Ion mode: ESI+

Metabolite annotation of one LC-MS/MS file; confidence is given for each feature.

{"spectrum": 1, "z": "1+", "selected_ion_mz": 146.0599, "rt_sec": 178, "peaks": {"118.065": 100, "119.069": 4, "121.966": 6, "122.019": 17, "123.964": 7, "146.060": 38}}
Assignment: Composition C9H8NO+; not identified further. Likely class: Indoles and derivatives.
Peak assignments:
- m/z 118.065 C8H8N+ loss of CO
- m/z 146.060 C9H8NO+ precursor

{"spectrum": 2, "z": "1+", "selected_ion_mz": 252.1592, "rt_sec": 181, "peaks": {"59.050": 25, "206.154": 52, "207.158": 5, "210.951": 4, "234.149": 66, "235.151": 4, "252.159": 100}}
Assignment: Ion C14H22NO3+, likely [M+H]+ of C14H21NO3; structure open.
Chance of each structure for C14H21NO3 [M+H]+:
- 10% CC(C)CC(NCCc1ccc(O)cc1)C(=O)O
- 6% 8-(5-hydroxy-6-methyl-2-pyridinyl)octanoic acid, Cc1nc(CCCCCCCC(=O)O)ccc1O
- 5% 2-[(2-hydroxy-2-phenylethyl)amino]-4-methylpentanoic acid, CC(C)CC(NCC(O)c1ccccc1)C(=O)O
- 79% other
Peak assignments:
- m/z 59.050 C3H7O+
- m/z 206.154 C13H20NO+ loss of CH2O2
- m/z 234.149 C14H20NO2+ loss of H2O
- m/z 252.159 C14H22NO3+ precursor

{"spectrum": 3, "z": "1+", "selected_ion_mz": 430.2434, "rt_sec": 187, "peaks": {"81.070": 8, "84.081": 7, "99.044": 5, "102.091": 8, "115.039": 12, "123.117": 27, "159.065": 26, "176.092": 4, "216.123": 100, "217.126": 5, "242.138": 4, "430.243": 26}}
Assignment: Composition C21H36NO8+; not identified further. Likely class: Carboxylic acids and derivatives.
Peak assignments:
- m/z 81.070 C6H9+
- m/z 84.081 C5H10N+
- m/z 99.044 C5H7O2+
- m/z 102.091 C5H12NO+
- m/z 115.039 C5H7O3+
- m/z 123.117 C9H15+
- m/z 159.065 C7H11O4+
- m/z 176.092 C7H14NO4+
- m/z 216.123 C10H18NO4+
- m/z 242.138 C12H20NO4+
- m/z 430.243 C21H36NO8+ precursor

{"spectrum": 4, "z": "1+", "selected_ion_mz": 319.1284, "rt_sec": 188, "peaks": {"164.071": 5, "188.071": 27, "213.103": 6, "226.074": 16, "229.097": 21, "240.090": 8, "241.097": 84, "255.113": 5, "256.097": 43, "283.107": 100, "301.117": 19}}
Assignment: Ion C16H19N2O5+, likely [M+H]+ of C16H18N2O5; structure open.
Chance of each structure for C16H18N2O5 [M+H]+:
- 19% C=CC1=C(C)C(=O)NC1(O)C=C1NC(=O)C(CCC(=O)O)=C1C
- 8% C=CC1=C(C)C(=O)NC1=CC1(O)NC(=O)C(CCC(=O)O)=C1C
- 6% C=CC1=C(C)C(O)(C=C2NC(=O)C(CCC(=O)O)=C2C)NC1=O
- 67% other
Peak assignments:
- m/z 164.071 C9H10NO2+
- m/z 188.071 C11H10NO2+
- m/z 213.103 C13H13N2O+
- m/z 226.074 C13H10N2O2+•
- m/z 229.097 C13H13N2O2+ loss of C3H6O3
- m/z 241.097 C14H13N2O2+ loss of C2H6O3
- m/z 255.113 C15H15N2O2+ loss of CH2O2 + H2O
- m/z 256.097 C15H14NO3+ loss of CH5NO2
- m/z 283.107 C16H15N2O3+ loss of 2 H2O
- m/z 301.117 C16H17N2O4+ loss of H2O

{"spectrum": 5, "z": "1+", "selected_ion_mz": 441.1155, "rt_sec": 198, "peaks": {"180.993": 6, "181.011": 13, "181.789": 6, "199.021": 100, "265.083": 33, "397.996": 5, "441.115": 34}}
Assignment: Ion C21H22NaO9+, likely [M+Na]+ of C21H22O9; structure open.
Chance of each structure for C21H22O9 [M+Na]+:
- 12% Equol 4'-O-glucuronide, O=C(O)C1OC(Oc2ccc(C3COc4cc(O)ccc4C3)cc2)C(O)C(O)C1O
- 10% Equol 7-O-glucuronide, O=C(O)C1OC(Oc2ccc3c(c2)OCC(c2ccc(O)cc2)C3)C(O)C(O)C1O
- 78% other
Peak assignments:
- m/z 181.011 C6H6NaO5+
- m/z 199.021 C6H8NaO6+
- m/z 265.083 C15H14NaO3+
- m/z 441.115 C21H22NaO9+ precursor

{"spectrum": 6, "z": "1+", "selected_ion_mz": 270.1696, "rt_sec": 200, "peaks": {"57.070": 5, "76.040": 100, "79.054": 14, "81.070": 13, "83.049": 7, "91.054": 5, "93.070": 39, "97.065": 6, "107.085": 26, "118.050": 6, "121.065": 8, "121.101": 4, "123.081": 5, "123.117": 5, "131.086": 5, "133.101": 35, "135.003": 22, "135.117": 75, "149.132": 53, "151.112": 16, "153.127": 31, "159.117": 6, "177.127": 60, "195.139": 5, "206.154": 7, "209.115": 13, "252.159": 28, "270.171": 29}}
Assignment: Ion C14H24NO4+, likely [M+H]+ of C14H23NO4; structure open. Likely class: Carboxylic acids and derivatives.
Chance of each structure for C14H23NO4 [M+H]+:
- 12% CCCCCC1C(=O)CCC1CC(=O)NCC(=O)O (in silico)
- 88% other
Peak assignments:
- m/z 57.070 C4H9+
- m/z 76.040 C2H6NO2+
- m/z 79.054 C6H7+
- m/z 81.070 C6H9+
- m/z 83.049 C5H7O+
- m/z 91.054 C7H7+
- m/z 93.070 C7H9+
- m/z 97.065 C6H9O+
- m/z 107.085 C8H11+
- m/z 118.050 C4H8NO3+
- m/z 121.065 C8H9O+
- m/z 121.101 C9H13+
- m/z 123.081 C8H11O+
- m/z 123.117 C9H15+
- m/z 131.086 C10H11+
- m/z 133.101 C10H13+
- m/z 135.117 C10H15+
- m/z 149.132 C11H17+
- m/z 151.112 C10H15O+
- m/z 153.127 C10H17O+
- m/z 159.117 C12H15+
- m/z 177.127 C12H17O+ loss of C2H7NO3
- m/z 195.139 C12H19O2+ loss of C2H5NO2
- m/z 206.154 C13H20NO+ loss of CH2O2 + H2O
- m/z 252.159 C14H22NO3+ loss of H2O
- m/z 270.171 C14H24NO4+ precursor

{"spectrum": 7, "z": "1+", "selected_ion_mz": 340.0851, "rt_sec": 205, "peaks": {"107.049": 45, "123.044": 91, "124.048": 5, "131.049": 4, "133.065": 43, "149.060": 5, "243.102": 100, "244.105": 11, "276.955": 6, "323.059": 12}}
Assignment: Ion C15H18NO6S+, likely [M+NH4]+ of C15H14O6S; structure open.
Chance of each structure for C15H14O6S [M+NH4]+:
- 24% O=S(=O)(O)Oc1ccc(C2COc3cc(O)ccc3C2)cc1
- 3% O=S(=O)(O)Oc1cccc(C2COc3cc(O)ccc3C2)c1 (in silico)
- 3% O=S(=O)(O)Oc1ccc2c(c1)OCC(c1ccc(O)cc1)C2 (in silico)
- 70% other
Peak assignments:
- m/z 107.049 C7H7O+
- m/z 123.044 C7H7O2+
- m/z 131.049 C9H7O+
- m/z 133.065 C9H9O+
- m/z 149.060 C9H9O2+
- m/z 243.102 C15H15O3+ loss of H3NO3S
- m/z 323.059 C15H15O6S+ loss of NH3

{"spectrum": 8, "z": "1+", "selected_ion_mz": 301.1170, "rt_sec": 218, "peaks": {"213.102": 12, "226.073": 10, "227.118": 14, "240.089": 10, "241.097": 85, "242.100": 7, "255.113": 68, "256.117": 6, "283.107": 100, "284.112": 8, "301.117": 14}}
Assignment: Ion C16H17N2O4+, likely [M+H]+ of C16H16N2O4; structure open.
Chance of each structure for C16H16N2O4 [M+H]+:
- 16% C=CC1=C(C)C(=CC2=NC(=O)C(CCC(=O)O)=C2C)NC1=O
- 84% other
Peak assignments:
- m/z 213.102 C13H13N2O+ loss of C3H4O3
- m/z 226.073 C13H10N2O2+•
- m/z 227.118 C14H15N2O+ loss of C2H2O3
- m/z 240.089 C14H12N2O2+•
- m/z 241.097 C14H13N2O2+ loss of C2H4O2
- m/z 255.113 C15H15N2O2+ loss of CH2O2
- m/z 283.107 C16H15N2O3+ loss of H2O
- m/z 301.117 C16H17N2O4+ precursor

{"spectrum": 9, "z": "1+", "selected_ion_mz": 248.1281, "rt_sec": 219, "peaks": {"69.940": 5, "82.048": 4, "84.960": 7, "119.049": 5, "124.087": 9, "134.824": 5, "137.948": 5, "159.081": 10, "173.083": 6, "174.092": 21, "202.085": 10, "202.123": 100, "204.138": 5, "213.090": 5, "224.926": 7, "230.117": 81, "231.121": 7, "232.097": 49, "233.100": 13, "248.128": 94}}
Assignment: Composition C14H18NO3+; not identified further.
Peak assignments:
- m/z 119.049 C8H7O+
- m/z 159.081 C11H11O+ loss of C3H7NO2
- m/z 174.092 C11H12NO+ loss of C3H6O2
- m/z 202.123 C13H16NO+ loss of CH2O2
- m/z 204.138 C13H18NO+ loss of CO2
- m/z 213.090 C14H13O2+ loss of H2O + NH3
- m/z 230.117 C14H16NO2+ loss of H2O
- m/z 232.097 C13H14NO3+ loss of CH4
- m/z 248.128 C14H18NO3+ precursor

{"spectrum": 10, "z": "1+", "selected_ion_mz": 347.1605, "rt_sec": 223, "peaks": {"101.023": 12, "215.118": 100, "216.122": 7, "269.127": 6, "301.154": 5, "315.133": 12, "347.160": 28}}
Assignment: Ion C18H23N2O5+, likely [M+H]+ of C18H22N2O5; structure open.
Peak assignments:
- m/z 101.023 C4H5O3+
- m/z 215.118 C13H15N2O+
- m/z 301.154 C17H21N2O3+ loss of CH2O2
- m/z 315.133 C17H19N2O4+ loss of CH4O
- m/z 347.160 C18H23N2O5+ precursor

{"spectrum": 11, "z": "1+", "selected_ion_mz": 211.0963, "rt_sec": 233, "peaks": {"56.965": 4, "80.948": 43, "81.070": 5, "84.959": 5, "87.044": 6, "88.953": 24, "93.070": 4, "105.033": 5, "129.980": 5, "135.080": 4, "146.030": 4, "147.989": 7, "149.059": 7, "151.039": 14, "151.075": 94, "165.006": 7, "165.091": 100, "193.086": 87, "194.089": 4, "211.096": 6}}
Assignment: Ion C11H15O4+, likely [M+H]+ of C11H14O4; structure open. Likely class: Phenylpropanoic acids.
Chance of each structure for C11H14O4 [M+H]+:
- 30% COc1ccc(CCC(=O)O)cc1OC
- 8% 3-(3,5-dimethoxyphenyl)propanoic acid, COc1cc(CCC(=O)O)cc(OC)c1
- 62% other
Peak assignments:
- m/z 81.070 C6H9+
- m/z 87.044 C4H7O2+
- m/z 93.070 C7H9+
- m/z 105.033 C7H5O+
- m/z 135.080 C9H11O+ loss of C2H4O3
- m/z 149.059 C9H9O2+ loss of C2H6O2
- m/z 151.039 C8H7O3+ loss of C3H8O
- m/z 151.075 C9H11O2+ loss of C2H4O2
- m/z 165.091 C10H13O2+ loss of CH2O2
- m/z 193.086 C11H13O3+ loss of H2O
- m/z 211.096 C11H15O4+ precursor

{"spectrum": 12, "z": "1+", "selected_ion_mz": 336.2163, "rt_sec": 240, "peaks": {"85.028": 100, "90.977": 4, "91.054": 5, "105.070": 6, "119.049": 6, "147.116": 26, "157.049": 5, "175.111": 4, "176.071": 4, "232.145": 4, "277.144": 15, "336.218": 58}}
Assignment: Composition C19H30NO4+; not identified further. Likely class: Fatty Acyls.
Peak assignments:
- m/z 85.028 C4H5O2+
- m/z 91.054 C7H7+
- m/z 105.070 C8H9+
- m/z 119.049 C8H7O+
- m/z 147.116 C11H15+
- m/z 157.049 C7H9O4+
- m/z 175.111 C12H15O+
- m/z 176.071 C10H10NO2+
- m/z 277.144 C16H21O4+ loss of C3H9N
- m/z 336.218 C19H30NO4+ precursor

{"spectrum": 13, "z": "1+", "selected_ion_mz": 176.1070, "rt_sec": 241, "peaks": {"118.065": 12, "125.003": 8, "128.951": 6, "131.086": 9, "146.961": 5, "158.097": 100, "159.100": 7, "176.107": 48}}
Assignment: Composition C11H14NO+; not identified further.
Peak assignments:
- m/z 118.065 C8H8N+ loss of C3H6O
- m/z 131.086 C10H11+ loss of CH3NO
- m/z 158.097 C11H12N+ loss of H2O
- m/z 176.107 C11H14NO+ precursor

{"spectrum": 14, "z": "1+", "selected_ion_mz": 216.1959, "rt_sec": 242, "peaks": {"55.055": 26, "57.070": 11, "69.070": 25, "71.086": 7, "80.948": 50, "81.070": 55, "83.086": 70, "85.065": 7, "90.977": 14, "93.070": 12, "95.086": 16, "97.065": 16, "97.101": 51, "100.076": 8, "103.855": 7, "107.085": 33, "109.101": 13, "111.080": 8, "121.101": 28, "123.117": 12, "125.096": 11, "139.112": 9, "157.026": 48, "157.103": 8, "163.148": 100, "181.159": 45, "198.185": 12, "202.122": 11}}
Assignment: Level 3: related to the [M+H]+ ion of 12-Hydroxy lauric acid, O=C(O)CCCCCCCCCCCO, with +HN -O (-0.9840 Da). So [M+H]+ of C12H25NO2. Most simply O replaced by NH (such as acid to amide), position undetermined. The formula is firmer than the structure.
Peak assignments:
- m/z 55.055 C4H7+
- m/z 57.070 C4H9+
- m/z 69.070 C5H9+
- m/z 71.086 C5H11+
- m/z 81.070 C6H9+
- m/z 83.086 C6H11+
- m/z 85.065 C5H9O+
- m/z 93.070 C7H9+
- m/z 95.086 C7H11+
- m/z 97.065 C6H9O+
- m/z 97.101 C7H13+
- m/z 100.076 C5H10NO+
- m/z 107.085 C8H11+
- m/z 109.101 C8H13+
- m/z 111.080 C7H11O+
- m/z 121.101 C9H13+ loss of C3H13NO2
- m/z 123.117 C9H15+ loss of C3H11NO2
- m/z 139.112 C9H15O+ loss of C3H11NO
- m/z 163.148 C12H19+ loss of 2 H2O + NH3
- m/z 181.159 C12H21O+ loss of H2O + NH3
- m/z 198.185 C12H24NO+ loss of H2O

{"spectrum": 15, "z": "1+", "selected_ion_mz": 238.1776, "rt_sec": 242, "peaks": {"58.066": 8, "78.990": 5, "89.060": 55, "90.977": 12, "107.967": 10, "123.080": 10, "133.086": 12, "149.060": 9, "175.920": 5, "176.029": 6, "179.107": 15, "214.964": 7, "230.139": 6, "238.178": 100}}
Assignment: Composition C12H25NNaO2+; not identified further. This ion alone may not settle the call.
Peak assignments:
- m/z 58.066 C3H8N+
- m/z 123.080 C8H11O+
- m/z 238.178 C12H25NNaO2+ precursor

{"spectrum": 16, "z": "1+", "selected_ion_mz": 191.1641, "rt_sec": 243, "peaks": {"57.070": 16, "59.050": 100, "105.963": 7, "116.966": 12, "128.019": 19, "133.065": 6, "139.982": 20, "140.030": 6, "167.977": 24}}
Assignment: Ion C10H23O3+, likely [M+H]+ of C10H22O3; structure open. Likely class: Organooxygen compounds.
Chance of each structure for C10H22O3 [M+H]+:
- 21% 1-(1-butoxypropan-2-yloxy)propan-2-ol, CCCCOCC(C)OCC(C)O
- 5% 3-(3-butoxypropoxy)propan-1-ol, CCCCOCCCOCCCO (in silico)
- 4% 2-(2-butoxypropoxy)propan-1-ol, CCCCOC(C)COC(C)CO
- 70% other
Peak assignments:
- m/z 57.070 C4H9+
- m/z 59.050 C3H7O+

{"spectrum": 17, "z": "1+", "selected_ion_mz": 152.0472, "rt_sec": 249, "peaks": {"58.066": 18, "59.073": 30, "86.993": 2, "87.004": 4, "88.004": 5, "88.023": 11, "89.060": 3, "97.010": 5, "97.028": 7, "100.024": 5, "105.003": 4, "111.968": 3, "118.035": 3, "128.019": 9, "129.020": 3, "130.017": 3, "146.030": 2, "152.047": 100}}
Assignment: Composition C6H11KNO+; not identified further. This ion alone may not settle the call.
Peak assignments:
- m/z 58.066 C3H8N+ loss of C3H3KO
- m/z 152.047 C6H11KNO+ precursor

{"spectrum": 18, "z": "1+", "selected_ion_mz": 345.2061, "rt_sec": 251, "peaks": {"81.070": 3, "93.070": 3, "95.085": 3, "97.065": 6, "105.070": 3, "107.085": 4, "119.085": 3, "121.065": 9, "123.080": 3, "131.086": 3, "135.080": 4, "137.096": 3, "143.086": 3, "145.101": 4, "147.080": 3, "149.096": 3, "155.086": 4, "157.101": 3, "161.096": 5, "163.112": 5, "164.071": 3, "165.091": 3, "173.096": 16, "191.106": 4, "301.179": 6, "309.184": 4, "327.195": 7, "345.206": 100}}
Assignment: Ion C21H29O4+, likely [M+H]+ of C21H28O4; structure open. Likely class: Steroids and steroid derivatives.
Chance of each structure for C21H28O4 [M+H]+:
- 44% 21-hydroxypregn-4-ene-3,11,20-trione, CC12CCC(=O)C=C1CCC1C2C(=O)CC2(C)C(C(=O)CO)CCC12
- 13% CC12CC3OC34C(CCC3=CC(=O)CCC34C)C1CCC2C(=O)CO
- 5% CC(=O)C1CC(O)C2C3CCC4=CC(=O)CCC4(C)C3C(=O)CC12C
- 4% CC12CCC(=O)C=C1CC(O)C1C2=CCC2(C)C(C(=O)CO)CCC12
- 4% CC12C(=CC(=O)CC1O)CCC1C2=CCC2(C)C(C(=O)CO)CCC12
- 30% other
Peak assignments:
- m/z 81.070 C6H9+
- m/z 93.070 C7H9+
- m/z 95.085 C7H11+
- m/z 97.065 C6H9O+
- m/z 105.070 C8H9+
- m/z 107.085 C8H11+
- m/z 119.085 C9H11+
- m/z 121.065 C8H9O+
- m/z 123.080 C8H11O+
- m/z 131.086 C10H11+
- m/z 135.080 C9H11O+
- m/z 137.096 C9H13O+
- m/z 143.086 C11H11+
- m/z 145.101 C11H13+
- m/z 147.080 C10H11O+
- m/z 149.096 C10H13O+
- m/z 155.086 C12H11+
- m/z 157.101 C12H13+
- m/z 161.096 C11H13O+
- m/z 163.112 C11H15O+
- m/z 165.091 C10H13O2+
- m/z 173.096 C12H13O+
- m/z 191.106 C12H15O2+
- m/z 301.179 C19H25O3+ loss of C2H4O
- m/z 309.184 C21H25O2+ loss of 2 H2O
- m/z 327.195 C21H27O3+ loss of H2O
- m/z 345.206 C21H29O4+ precursor

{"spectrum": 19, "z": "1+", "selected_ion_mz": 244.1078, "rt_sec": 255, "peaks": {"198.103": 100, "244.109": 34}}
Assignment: Ion C13H14N3O2+, likely [M+H]+ of C13H13N3O2; structure open.
Peak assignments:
- m/z 198.103 C12H12N3+ loss of CH2O2
- m/z 244.109 C13H14N3O2+ precursor

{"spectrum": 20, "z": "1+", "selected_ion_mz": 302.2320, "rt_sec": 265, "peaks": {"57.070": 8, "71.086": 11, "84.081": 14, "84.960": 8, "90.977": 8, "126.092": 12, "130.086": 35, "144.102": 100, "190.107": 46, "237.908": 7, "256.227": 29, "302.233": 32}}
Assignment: Ion C16H32NO4+, likely [M+H]+ of C16H31NO4; structure open. Likely class: Carboxylic acids and derivatives.
Peak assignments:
- m/z 57.070 C4H9+
- m/z 71.086 C5H11+
- m/z 84.081 C5H10N+
- m/z 126.092 C7H12NO+
- m/z 130.086 C6H12NO2+
- m/z 144.102 C7H14NO2+
- m/z 190.107 C8H16NO4+
- m/z 256.227 C15H30NO2+ loss of CH2O2
- m/z 302.233 C16H32NO4+ precursor

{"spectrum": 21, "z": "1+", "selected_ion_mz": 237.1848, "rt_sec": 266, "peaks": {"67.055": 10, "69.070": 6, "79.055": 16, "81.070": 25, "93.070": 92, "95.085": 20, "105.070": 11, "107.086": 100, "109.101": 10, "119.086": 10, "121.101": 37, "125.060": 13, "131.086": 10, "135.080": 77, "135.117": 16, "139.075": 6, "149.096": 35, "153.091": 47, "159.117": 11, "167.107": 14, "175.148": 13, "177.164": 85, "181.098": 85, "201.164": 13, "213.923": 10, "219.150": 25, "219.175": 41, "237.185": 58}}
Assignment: Composition C15H25O2+; not identified further.
Peak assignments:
- m/z 67.055 C5H7+
- m/z 69.070 C5H9+
- m/z 79.055 C6H7+
- m/z 81.070 C6H9+
- m/z 93.070 C7H9+
- m/z 95.085 C7H11+
- m/z 105.070 C8H9+
- m/z 107.086 C8H11+
- m/z 109.101 C8H13+
- m/z 119.086 C9H11+
- m/z 121.101 C9H13+
- m/z 125.060 C7H9O2+
- m/z 135.080 C9H11O+
- m/z 135.117 C10H15+
- m/z 139.075 C8H11O2+ loss of C7H14
- m/z 149.096 C10H13O+ loss of C5H12O
- m/z 153.091 C9H13O2+ loss of C6H12
- m/z 159.117 C12H15+ loss of C3H10O2
- m/z 167.107 C10H15O2+ loss of C5H10
- m/z 175.148 C13H19+ loss of C2H6O2
- m/z 177.164 C13H21+ loss of C2H4O2
- m/z 201.164 C15H21+ loss of 2 H2O
- m/z 219.175 C15H23O+ loss of H2O
- m/z 237.185 C15H25O2+ precursor

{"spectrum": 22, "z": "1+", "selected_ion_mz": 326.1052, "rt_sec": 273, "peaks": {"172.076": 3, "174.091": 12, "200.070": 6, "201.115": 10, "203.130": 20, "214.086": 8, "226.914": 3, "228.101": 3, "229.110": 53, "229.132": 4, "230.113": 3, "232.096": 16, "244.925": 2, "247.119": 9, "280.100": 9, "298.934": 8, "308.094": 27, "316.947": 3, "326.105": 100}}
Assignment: Ion C15H20NO5S+, likely [M+H]+ of C15H19NO5S; structure open.
Peak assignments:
- m/z 172.076 C11H10NO+
- m/z 174.091 C11H12NO+
- m/z 200.070 C12H10NO2+
- m/z 201.115 C13H15NO+•
- m/z 203.130 C13H17NO+•
- m/z 214.086 C13H12NO2+
- m/z 228.101 C14H14NO2+ loss of CH6O3S
- m/z 229.110 C14H15NO2+•
- m/z 232.096 C13H14NO3+ loss of C2H6O2S
- m/z 280.100 C14H18NO3S+ loss of CH2O2
- m/z 308.094 C15H18NO4S+ loss of H2O
- m/z 326.105 C15H20NO5S+ precursor
